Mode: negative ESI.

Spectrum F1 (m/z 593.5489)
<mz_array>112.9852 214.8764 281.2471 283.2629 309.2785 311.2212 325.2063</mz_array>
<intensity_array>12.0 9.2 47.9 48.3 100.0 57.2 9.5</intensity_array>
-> The ion is C38H73O4-. Likely class: Fatty Acyls. Observed at 209 s. Collision energy 35.
Peak assignments: 311.2212 C18H31O4-; 309.2785 C20H37O2-; 283.2629 C18H35O2-; 281.2471 C18H33O2-

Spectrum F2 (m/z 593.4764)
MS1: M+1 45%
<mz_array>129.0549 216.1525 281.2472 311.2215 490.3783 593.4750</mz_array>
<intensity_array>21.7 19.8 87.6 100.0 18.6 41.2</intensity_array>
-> The ion is C36H65O6-. Observed at 220 s. Collision energy 35.
Peak assignments: 593.4750 precursor; 311.2215 C18H31O4-; 281.2472 C18H33O2-; 129.0549 C6H9O3-

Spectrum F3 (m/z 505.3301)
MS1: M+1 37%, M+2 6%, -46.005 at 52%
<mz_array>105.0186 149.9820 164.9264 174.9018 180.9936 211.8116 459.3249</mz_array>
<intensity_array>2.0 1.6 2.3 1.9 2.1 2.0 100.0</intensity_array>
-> The ion is C33H45O4-. Observed at 250 s. Collision energy 35.
Peak assignments: 459.3249 C32H43O2-

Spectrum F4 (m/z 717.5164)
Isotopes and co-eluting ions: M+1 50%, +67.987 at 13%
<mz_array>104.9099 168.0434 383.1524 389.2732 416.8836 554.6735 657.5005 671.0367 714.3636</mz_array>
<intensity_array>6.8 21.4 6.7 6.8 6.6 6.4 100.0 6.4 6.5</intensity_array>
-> sphingomyelin; SM 32:2;O2; C37H73N2O6P; [M+HCOO]-. Observed at 261 s. Collision energy 35.

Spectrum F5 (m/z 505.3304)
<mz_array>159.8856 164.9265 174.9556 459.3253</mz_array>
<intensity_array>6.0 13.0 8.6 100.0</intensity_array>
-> The ion is C33H45O4-. Observed at 262 s. Collision energy 35.
Peak assignments: 459.3253 C32H43O2-

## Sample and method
Sample origin: Homo sapiens
MS platform: Obitrap ID-X Tribrid
Run details: method: HILIC, negative ESI, metabolomics; decomposition stage: Fresh; material: tibial bone; time: 2-10 days (fresh, pre-placement); clinical group: deceased body donor
Project: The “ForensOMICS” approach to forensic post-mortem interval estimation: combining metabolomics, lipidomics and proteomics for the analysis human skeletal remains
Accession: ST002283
